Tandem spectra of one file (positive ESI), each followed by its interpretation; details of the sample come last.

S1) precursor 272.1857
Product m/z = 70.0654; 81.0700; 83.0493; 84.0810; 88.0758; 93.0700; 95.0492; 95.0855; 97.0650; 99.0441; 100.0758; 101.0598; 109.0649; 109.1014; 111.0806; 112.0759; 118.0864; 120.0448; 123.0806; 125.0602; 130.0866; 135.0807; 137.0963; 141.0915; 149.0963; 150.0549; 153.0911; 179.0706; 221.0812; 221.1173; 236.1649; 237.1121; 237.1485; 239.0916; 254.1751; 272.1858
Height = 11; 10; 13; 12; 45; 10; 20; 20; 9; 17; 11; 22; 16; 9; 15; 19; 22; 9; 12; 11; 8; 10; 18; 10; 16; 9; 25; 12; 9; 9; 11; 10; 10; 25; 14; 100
annotation = -; C6H9+; C5H7O+; -; -; C7H9+; C6H7O+; C7H11+; C6H9O+; C5H7O2+; -; C5H9O2+; C7H9O+; C8H13+; C7H11O+; -; -; -; C8H11O+; C7H9O2+; -; C9H11O+; C9H13O+; C8H13O2+; C10H13O+; -; C9H13O2+; -; -; -; C14H22NO2+ (2 H2O lost); -; C14H21O3+ (H2O + NH3 lost); -; C14H24NO3+ (H2O lost); C14H26NO4+ (precursor)
Call: The ion is C14H26NO4+. Confidence 0.91. RT = 2.3 min

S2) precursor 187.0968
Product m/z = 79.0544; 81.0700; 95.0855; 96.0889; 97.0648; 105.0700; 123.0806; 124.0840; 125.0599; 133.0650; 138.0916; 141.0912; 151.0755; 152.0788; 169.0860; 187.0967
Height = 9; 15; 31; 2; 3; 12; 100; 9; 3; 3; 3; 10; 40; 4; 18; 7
annotation = C6H7+; C6H9+; C7H11+ (C2H4O4 lost); -; -; C8H9+ (CH6O4 lost); C8H11O+ (CH2O2 + H2O lost); -; -; -; -; C8H13O2+ (CH2O2 lost); C9H11O2+ (2 H2O lost); -; C9H13O3+ (H2O lost); C9H15O4+ (precursor)
Call: The ion is C9H15O4+. Confidence 1.00. RT = 2.3 min

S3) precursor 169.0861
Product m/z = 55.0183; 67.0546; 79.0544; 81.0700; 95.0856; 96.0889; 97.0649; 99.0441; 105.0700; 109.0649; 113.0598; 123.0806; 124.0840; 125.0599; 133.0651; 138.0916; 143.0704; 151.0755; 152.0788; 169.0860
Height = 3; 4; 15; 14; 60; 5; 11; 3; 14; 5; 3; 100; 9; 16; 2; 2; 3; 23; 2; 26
annotation = C3H3O+; C5H7+; C6H7+ (C3H6O3 lost); C6H9+ (C3H4O3 lost); C7H11+ (C2H2O3 lost); -; C6H9O+ (C3H4O2 lost); C5H7O2+ (C4H6O lost); C8H9+ (CH2O2 + H2O lost); C7H9O+ (C2H4O2 lost); -; C8H11O+ (CH2O2 lost); -; C7H9O2+ (C2H4O lost); C9H9O+ (2 H2O lost); -; -; C9H11O2+ (H2O lost); -; C9H13O3+ (precursor)
Call: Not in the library, but it fragments like Terrein (CCCC1CC(=O)C(=O)C1=O) offset by +14.0157 = +CH2. 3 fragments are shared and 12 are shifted. Ion C9H13O3+, neutral C9H12O3. Most simply one more CH2 (methylated form or homolog), position undetermined. Treat the relationship as a lead only. May be an in-source fragment of S2. RT = 2.3 min

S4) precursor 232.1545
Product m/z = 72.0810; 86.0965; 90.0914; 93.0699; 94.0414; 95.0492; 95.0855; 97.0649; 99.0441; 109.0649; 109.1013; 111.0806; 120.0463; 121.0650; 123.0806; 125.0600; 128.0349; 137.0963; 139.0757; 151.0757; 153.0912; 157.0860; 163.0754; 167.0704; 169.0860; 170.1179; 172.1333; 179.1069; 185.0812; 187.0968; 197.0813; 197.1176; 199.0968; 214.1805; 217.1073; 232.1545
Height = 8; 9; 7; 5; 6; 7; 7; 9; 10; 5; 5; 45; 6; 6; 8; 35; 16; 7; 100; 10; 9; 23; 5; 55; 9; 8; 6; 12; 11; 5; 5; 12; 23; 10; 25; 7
annotation = -; -; -; C7H9+; -; C6H7O+; C7H11+; C6H9O+; C5H7O2+; C7H9O+; C8H13+; C7H11O+; -; C8H9O+; C8H11O+; C7H9O2+; -; C9H13O+ (C2H9NO3 lost); C8H11O2+ (C3H11NO2 lost); C9H11O2+ (C2H11NO2 lost); C9H13O2+ (C2H9NO2 lost); C8H13O3+ (C3H9NO lost); -; -; C9H13O3+ (C2H9NO lost); C9H16NO2+ (C2H6O2 lost); C9H18NO2+ (C2H4O2 lost); C11H15O2+ (2 H2O + NH3 lost); -; C9H15O4+ (C2H7N lost); -; C11H17O3+ (H2O + NH3 lost); -; -; -; C11H22NO4+ (precursor)
Call: C11H22NO4+; most likely C11H18O4 as [M+NH4]+. No structure assigned. Confidence 0.95. RT = 2.3 min

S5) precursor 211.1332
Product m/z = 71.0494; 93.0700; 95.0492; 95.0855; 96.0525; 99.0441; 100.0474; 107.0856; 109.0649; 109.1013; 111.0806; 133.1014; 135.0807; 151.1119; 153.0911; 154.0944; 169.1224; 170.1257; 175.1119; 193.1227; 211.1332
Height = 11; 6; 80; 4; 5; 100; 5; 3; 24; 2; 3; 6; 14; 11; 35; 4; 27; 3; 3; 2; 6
annotation = C4H7O+; C7H9+; C6H7O+; -; -; C5H7O2+; -; -; C7H9O+; -; -; C10H13+ (C2H6O3 lost); C9H11O+ (C3H8O2 lost); C10H15O+ (C2H4O2 lost); C9H13O2+ (C3H6O lost); -; C10H17O2+ (C2H2O lost); -; -; -; C12H19O3+ (precursor)
Call: The ion is C12H19O3+. Confidence 1.00. RT = 2.3 min

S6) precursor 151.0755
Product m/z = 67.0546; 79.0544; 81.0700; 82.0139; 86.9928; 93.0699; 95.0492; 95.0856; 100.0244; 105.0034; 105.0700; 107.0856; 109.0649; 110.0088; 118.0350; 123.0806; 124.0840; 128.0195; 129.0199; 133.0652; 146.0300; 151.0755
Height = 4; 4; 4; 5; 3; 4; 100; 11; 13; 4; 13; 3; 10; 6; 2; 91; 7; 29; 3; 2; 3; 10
annotation = C5H7+ (C4H4O2 lost); -; -; -; -; C7H9+ (C2H2O2 lost); C6H7O+ (C3H4O lost); C7H11+ (C2O2 lost); -; -; C8H9+ (CH2O2 lost); -; C7H9O+ (C2H2O lost); -; -; C8H11O+ (CO lost); -; -; -; -; -; C9H11O2+ (precursor)
Call: The ion is C9H11O2+. Confidence 0.96. Co-elutes with S2, which gives this ion as a fragment: possibly formed in the source. RT = 2.3 min

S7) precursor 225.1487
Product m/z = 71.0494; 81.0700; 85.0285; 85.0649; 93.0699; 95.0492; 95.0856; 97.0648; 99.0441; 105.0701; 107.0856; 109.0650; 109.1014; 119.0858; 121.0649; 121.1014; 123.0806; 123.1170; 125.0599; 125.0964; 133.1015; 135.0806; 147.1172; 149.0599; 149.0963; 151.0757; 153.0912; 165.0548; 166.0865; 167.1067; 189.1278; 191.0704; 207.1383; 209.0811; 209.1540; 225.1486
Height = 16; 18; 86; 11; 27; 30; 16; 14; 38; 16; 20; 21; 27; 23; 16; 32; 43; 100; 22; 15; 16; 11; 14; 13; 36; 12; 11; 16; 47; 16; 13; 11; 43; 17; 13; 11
annotation = C4H7O+; C6H9+; C4H5O2+; C5H9O+; C7H9+; C6H7O+; C7H11+; C6H9O+; C5H7O2+; C8H9+; C8H11+; C7H9O+; C8H13+; C9H11+; C8H9O+; C9H13+; C8H11O+; C9H15+; C7H9O2+; C8H13O+; C10H13+ (C3H8O3 lost); C9H11O+ (C4H10O2 lost); C11H15+ (C2H6O3 lost); -; C10H13O+ (C3H8O2 lost); C9H11O2+ (C4H10O lost); C9H13O2+ (C4H8O lost); -; -; C10H15O2+ (C3H6O lost); C13H17O+ (2 H2O lost); -; C13H19O2+ (H2O lost); -; -; C13H21O3+ (precursor)
Call: C13H21O3+; most likely C13H20O3 as [M+H]+. No structure assigned. Confidence 0.94. RT = 2.3 min

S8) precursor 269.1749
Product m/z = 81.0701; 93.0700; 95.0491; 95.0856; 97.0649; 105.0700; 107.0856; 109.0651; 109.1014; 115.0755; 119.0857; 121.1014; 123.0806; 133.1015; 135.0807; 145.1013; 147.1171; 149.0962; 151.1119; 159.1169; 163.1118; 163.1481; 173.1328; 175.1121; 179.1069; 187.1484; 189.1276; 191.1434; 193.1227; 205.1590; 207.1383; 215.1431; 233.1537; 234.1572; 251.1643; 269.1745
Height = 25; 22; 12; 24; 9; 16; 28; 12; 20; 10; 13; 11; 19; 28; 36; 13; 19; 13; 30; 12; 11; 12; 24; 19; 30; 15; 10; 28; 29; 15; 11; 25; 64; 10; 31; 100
annotation = C6H9+; C7H9+; C6H7O+; C7H11+; C6H9O+; C8H9+; C8H11+; C7H9O+; C8H13+; -; C9H11+; C9H13+; C8H11O+; C10H13+; C9H11O+; C11H13+; C11H15+; C10H13O+; C10H15O+; C12H15+; C11H15O+; C12H19+; C13H17+ (C2H8O4 lost); C12H15O+ (C3H10O3 lost); -; C14H19+ (CH6O4 lost); C13H17O+ (C2H8O3 lost); C13H19O+ (C2H6O3 lost); C12H17O2+ (C3H8O2 lost); C14H21O+ (CH2O2 + H2O lost); C13H19O2+ (C2H6O2 lost); C15H19O+ (3 H2O lost); C15H21O2+ (2 H2O lost); -; C15H23O3+ (H2O lost); C15H25O4+ (precursor)
Call: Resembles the [M+H-H2O]+ spectrum of Dihydroartemisinin (CC1CCC2C(C)C(O)OC3OC4(C)CCC1C32OO4, m/z 267.1591); the precursor differs by +H2. (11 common, 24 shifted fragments) That gives C15H25O4+. The scaffold is a hypothesis. RT = 2.3 min

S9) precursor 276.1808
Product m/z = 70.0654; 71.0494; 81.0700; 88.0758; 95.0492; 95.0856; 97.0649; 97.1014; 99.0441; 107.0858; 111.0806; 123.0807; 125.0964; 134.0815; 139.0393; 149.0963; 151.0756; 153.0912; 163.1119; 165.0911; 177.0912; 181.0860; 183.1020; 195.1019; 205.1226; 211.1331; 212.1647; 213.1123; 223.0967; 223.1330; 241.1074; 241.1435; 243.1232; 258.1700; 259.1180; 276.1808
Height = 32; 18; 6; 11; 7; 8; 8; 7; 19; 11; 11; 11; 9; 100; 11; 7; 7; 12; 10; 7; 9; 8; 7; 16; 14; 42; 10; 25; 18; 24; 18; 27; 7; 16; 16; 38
annotation = -; C4H7O+; C6H9+; -; C6H7O+; C7H11+; C6H9O+; C7H13+; C5H7O2+; C8H11+; C7H11O+; C8H11O+; C8H13O+; -; C7H7O3+; C10H13O+; C9H11O2+; -; C11H15O+; C10H13O2+; C11H13O2+ (C2H13NO3 lost); C10H13O3+ (C3H13NO2 lost); C10H15O3+ (C3H11NO2 lost); C11H15O3+ (C2H11NO2 lost); C13H17O2+ (H9NO3 lost); C12H19O3+ (CH7NO2 lost); C12H22NO2+ (CH2O2 + H2O lost); C11H17O4+ (C2H9NO lost); -; C13H19O3+ (2 H2O + NH3 lost); -; C13H21O4+ (H2O + NH3 lost); -; C13H24NO4+ (H2O lost); -; C13H26NO5+ (precursor)
Call: The ion is C13H26NO5+. Confidence 0.98. RT = 2.3 min

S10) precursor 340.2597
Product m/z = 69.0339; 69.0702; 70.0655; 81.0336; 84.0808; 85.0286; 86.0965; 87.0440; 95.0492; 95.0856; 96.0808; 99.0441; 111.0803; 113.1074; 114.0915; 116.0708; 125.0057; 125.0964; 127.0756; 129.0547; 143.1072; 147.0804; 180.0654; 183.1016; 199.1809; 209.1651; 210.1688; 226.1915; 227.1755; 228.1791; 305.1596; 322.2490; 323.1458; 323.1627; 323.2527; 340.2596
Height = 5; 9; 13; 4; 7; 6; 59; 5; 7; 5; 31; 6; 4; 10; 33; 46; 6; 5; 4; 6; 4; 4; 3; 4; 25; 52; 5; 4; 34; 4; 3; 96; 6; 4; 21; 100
annotation = C4H5O+; C5H9+; C4H8N+; C5H5O+; C5H10N+; C4H5O2+; C5H12N+; C4H7O2+; C6H7O+; C7H11+; C6H10N+; C5H7O2+; C7H11O+; C6H13N2+; C6H12NO+; C5H10NO2+; -; C8H13O+; -; C6H9O3+; C8H15O2+; -; -; C10H15O3+; C11H23N2O+; C12H21N2O+; -; C12H24N3O+; C12H23N2O2+; -; -; C18H32N3O2+ (H2O lost); -; -; -; C18H34N3O3+ (precursor)
Call: Tentative composition C18H34N3O3+. Confidence 0.87. RT = 2.4 min

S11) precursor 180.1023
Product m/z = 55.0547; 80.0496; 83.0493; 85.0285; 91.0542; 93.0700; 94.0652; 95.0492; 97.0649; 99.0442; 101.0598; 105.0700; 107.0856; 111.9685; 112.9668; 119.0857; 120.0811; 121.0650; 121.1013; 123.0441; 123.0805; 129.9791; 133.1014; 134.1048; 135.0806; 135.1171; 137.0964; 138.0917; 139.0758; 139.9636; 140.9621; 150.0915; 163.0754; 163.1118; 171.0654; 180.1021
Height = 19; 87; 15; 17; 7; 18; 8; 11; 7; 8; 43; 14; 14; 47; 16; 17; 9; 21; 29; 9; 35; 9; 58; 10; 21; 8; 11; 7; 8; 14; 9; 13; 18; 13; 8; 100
annotation = C4H7+; C5H6N+; C5H7O+ (C5H7NO lost); C4H5O2+ (C6H9N lost); C7H7+ (C3H7NO2 lost); C7H9+ (C3H5NO2 lost); C6H8N+ (C4H6O2 lost); C6H7O+ (C4H7NO lost); C6H9O+ (C4H5NO lost); C5H7O2+ (C5H7N lost); C5H9O2+ (C5H5N lost); C8H9+ (C2H5NO2 lost); C8H11+ (C2H3NO2 lost); -; -; C9H11+ (CH3NO2 lost); C8H10N+ (C2H4O2 lost); C8H9O+ (C2H5NO lost); C9H13+ (CHNO2 lost); C7H7O2+ (C3H7N lost); C8H11O+ (C2H3NO lost); -; -; -; C9H11O+ (CH3NO lost); -; C9H13O+ (HNCO lost); C8H12NO+ (C2H2O lost); C8H11O2+ (C2H3N lost); -; -; C9H12NO+ (CH2O lost); C10H11O2+ (NH3 lost); -; -; C10H14NO2+ (precursor)
Call: The ion is C10H14NO2+. Confidence 0.99. RT = 2.4 min.
Candidates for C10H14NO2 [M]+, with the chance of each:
- carboxybutylpyridinium, O=C(O)CCCC[n+]1ccccc1 11%
- other 89%

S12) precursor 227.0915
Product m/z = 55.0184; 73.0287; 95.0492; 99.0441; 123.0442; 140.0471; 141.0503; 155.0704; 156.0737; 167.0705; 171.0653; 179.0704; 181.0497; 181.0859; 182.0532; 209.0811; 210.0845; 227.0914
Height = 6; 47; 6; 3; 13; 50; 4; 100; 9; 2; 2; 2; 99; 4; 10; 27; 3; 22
annotation = C3H3O+; C3H5O2+; C6H7O+; -; C7H7O2+; C7H8O3+•; -; C8H11O3+ (C3H4O2 lost); -; -; -; -; C9H9O4+ (C2H6O lost); C10H13O3+ (CH2O2 lost); -; C11H13O4+ (H2O lost); -; C11H15O5+ (precursor)
Call: C11H15O5+; most likely C11H14O5 as [M+H]+. No structure assigned. Class: Organooxygen compounds. Confidence 1.00. RT = 2.4 min.
Candidates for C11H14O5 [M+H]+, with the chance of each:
- COc1cc(C(=O)CCO)cc(OC)c1O 44%
- COc1cc(C(=O)CCO)cc(CO)c1O 3%
- other 53%

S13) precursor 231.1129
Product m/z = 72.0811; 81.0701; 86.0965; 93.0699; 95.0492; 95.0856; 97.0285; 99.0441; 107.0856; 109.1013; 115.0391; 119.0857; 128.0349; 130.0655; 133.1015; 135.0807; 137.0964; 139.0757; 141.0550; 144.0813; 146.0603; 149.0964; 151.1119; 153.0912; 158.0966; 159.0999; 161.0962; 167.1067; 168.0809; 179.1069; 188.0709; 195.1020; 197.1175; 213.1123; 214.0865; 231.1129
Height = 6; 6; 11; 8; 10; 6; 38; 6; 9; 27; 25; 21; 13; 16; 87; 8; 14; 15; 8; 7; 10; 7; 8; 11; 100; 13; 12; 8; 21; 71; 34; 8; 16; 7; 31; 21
annotation = C4H10N+; C6H9+; -; C7H9+; C6H7O+; C7H11+; C5H5O2+; C5H7O2+; C8H11+; -; -; C9H11+; -; C9H8N+; C10H13+ (C3H2N2O2 lost); C9H11O+ (C4H4N2O lost); C9H13O+ (C4H2N2O lost); C8H11O2+ (C5H4N2 lost); -; C10H10N+ (C3H5NO2 lost); C9H8NO+ (C4H7NO lost); C10H13O+ (C3H2N2O lost); -; C9H13O2+ (C4H2N2 lost); C11H12N+ (C2H3NO2 lost); -; C11H13O+ (C2H2N2O lost); -; C12H10N+ (CH5NO2 lost); -; C11H10NO2+ (C2H5N lost); -; -; -; C13H12NO2+ (NH3 lost); C13H15N2O2+ (precursor)
Call: The ion is C13H15N2O2+. Class: Harmala alkaloids. Confidence 1.00. RT = 2.4 min

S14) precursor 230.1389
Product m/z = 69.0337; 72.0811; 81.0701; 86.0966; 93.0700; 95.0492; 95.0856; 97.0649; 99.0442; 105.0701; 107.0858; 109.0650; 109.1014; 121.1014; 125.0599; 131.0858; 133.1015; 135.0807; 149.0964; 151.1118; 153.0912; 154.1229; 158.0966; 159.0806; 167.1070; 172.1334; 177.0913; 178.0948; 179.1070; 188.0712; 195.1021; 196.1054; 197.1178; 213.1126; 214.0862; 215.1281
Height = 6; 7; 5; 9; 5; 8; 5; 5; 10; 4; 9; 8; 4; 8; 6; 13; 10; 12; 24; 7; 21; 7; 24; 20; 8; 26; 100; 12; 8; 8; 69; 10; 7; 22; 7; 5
annotation = C4H5O+; -; C6H9+; -; C7H9+; C6H7O+; C7H11+; C6H9O+; C5H7O2+; -; C8H11+; C7H9O+; C8H13+; C9H13+; C7H9O2+; C10H11+ (CH9NO4 lost); C10H13+ (CH7NO4 lost); C9H11O+ (C2H9NO3 lost); C10H13O+ (CH7NO3 lost); C10H15O+ (CH5NO3 lost); C9H13O2+ (C2H7NO2 lost); C9H16NO+ (C2H4O3 lost); C11H12N+ (H8O4 lost); C11H11O+ (H9NO3 lost); C10H15O2+ (CH5NO2 lost); C9H18NO2+ (C2H2O2 lost); C11H13O2+ (2 H2O + NH3 lost); -; -; -; C11H15O3+ (H2O + NH3 lost); -; -; C11H17O4+ (NH3 lost); -; -
Call: The ion is C11H20NO4+. Confidence 1.00. RT = 2.4 min

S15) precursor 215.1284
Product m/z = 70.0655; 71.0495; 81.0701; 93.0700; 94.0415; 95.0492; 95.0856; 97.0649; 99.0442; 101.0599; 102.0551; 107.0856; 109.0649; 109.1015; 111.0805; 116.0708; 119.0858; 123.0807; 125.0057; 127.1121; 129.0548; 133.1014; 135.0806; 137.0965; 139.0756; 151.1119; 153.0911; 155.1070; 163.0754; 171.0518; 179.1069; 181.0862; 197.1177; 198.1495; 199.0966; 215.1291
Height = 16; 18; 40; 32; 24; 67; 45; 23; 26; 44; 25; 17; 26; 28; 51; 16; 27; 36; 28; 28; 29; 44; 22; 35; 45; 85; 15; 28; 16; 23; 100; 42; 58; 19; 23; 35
annotation = -; C4H7O+; C6H9+; C7H9+; C6H6O+•; C6H7O+; C7H11+; C6H9O+; C5H7O2+; C5H9O2+; -; C8H11+; C7H9O+; C8H13+; C7H11O+; -; C9H11+ (C2H8O4 lost); C8H11O+ (C3H8O3 lost); -; C8H15O+ (C3H4O3 lost); C6H9O3+ (C5H10O lost); C10H13+ (CH6O4 lost); C9H11O+ (C2H8O3 lost); C9H13O+ (C2H6O3 lost); C8H11O2+ (C3H8O2 lost); C10H15O+ (CH2O2 + H2O lost); C9H13O2+ (C2H6O2 lost); C9H15O2+ (C2H4O2 lost); C10H11O2+ (CH8O2 lost); -; C11H15O2+ (2 H2O lost); C10H13O3+ (CH6O lost); C11H17O3+ (H2O lost); -; C10H15O4+ (CH4 lost); C11H19O4+ (precursor)
Call: Level 4: C11H19O4+. RT = 2.4 min

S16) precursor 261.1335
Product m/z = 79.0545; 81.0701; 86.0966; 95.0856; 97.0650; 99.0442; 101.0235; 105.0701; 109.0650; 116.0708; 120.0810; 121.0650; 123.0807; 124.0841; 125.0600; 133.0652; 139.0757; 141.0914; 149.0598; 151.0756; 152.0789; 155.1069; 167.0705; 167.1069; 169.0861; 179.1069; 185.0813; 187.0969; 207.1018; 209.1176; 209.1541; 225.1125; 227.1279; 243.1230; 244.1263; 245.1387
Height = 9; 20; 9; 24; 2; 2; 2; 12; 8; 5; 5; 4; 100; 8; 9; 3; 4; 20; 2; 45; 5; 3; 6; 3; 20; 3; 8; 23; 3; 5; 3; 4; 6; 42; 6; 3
annotation = C6H7+; C6H9+; -; C7H11+; -; -; -; C8H9+; C7H9O+; -; -; -; C8H11O+; -; C7H9O2+; -; -; C8H13O2+; -; C9H11O2+; -; -; C9H11O3+ (C3H10O3 lost); -; C9H13O3+ (C3H8O3 lost); -; C9H13O4+ (C3H8O2 lost); C9H15O4+ (C3H6O2 lost); -; -; -; C12H17O4+ (2 H2O lost); -; C12H19O5+ (H2O lost); -; -
Call: C12H21O6+; most likely C12H20O6 as [M+H]+. No structure assigned. Confidence 0.81. RT = 2.4 min

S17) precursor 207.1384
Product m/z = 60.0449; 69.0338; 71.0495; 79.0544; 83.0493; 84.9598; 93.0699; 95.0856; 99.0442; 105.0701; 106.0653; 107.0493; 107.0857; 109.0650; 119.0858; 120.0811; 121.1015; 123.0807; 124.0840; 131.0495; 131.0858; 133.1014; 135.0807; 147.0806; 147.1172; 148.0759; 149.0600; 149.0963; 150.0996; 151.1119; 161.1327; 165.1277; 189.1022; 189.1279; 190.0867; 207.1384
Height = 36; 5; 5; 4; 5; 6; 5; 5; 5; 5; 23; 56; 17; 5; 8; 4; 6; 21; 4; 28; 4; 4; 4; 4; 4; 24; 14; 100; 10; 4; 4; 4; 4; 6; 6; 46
annotation = -; C4H5O+; C4H7O+; C6H7+; C5H7O+; -; C7H9+; C7H11+; C5H7O2+; C8H9+; -; C7H7O+; C8H11+; C7H9O+ (C6H10O lost); C9H11+ (C4H8O2 lost); -; C9H13+ (C4H6O2 lost); C8H11O+ (C5H8O lost); -; -; C10H11+ (C3H8O2 lost); -; -; C10H11O+ (C3H8O lost); C11H15+ (C2H4O2 lost); -; C9H9O2+ (C4H10 lost); C10H13O+ (C3H6O lost); -; -; -; -; -; C13H17O+ (H2O lost); -; C13H19O2+ (precursor)
Call: The ion is C13H19O2+. Confidence 0.99. RT = 2.5 min

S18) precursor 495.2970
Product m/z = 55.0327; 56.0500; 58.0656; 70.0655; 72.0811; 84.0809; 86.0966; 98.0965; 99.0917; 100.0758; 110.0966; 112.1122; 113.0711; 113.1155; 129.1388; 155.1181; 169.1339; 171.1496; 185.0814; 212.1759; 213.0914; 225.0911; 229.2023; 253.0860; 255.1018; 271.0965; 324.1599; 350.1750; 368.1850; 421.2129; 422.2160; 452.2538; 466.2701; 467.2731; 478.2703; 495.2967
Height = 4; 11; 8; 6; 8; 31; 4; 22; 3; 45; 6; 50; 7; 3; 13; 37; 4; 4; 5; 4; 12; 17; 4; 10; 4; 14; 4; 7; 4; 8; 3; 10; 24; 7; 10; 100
annotation = -; C3H6N+; C3H8N+; C4H8N+; C4H10N+; C5H10N+; C5H12N+; C6H12N+; C5H11N2+; C5H10NO+; C7H12N+; C7H14N+; C5H9N2O+; -; C7H17N2+; C8H15N2O+; C9H17N2O+; C9H19N2O+; C9H13O4+; C11H22N3O+; C14H13O2+; C15H13O2+; C11H25N4O+; C16H13O3+; C16H15O3+; C16H15O4+; C20H22NO3+; C22H24NO3+; -; C25H29N2O4+ (C3H10N2 lost); -; C26H34N3O4+ (C2H5N lost); C27H36N3O4+ (CH3N lost); -; C28H36N3O4+ (NH3 lost); C28H39N4O4+ (precursor)
Call: C28H39N4O4+; most likely C28H38N4O4 as [M+H]+. No structure assigned. Class: Macrolactams. Confidence 0.95. RT = 2.5 min.
Candidates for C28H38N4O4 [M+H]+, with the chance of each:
- O=C1CC2NCCCNCCCCN(CCCN1)C(=O)CCc1ccc(O)c(c1)Oc1ccc2cc1 (in silico) 17%
- O=C1CC2NCCCNCCCCN(CCCN1)C(=O)C(Cc1ccc(O)cc1)c1cc2ccc1O (in silico) 3%
- other 80%

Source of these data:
Species: Homo sapiens
MS platform: Q Exactive
Study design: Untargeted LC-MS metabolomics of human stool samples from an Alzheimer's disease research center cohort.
Material: stool
Study: U19 Stanford ADRC Samples
MassIVE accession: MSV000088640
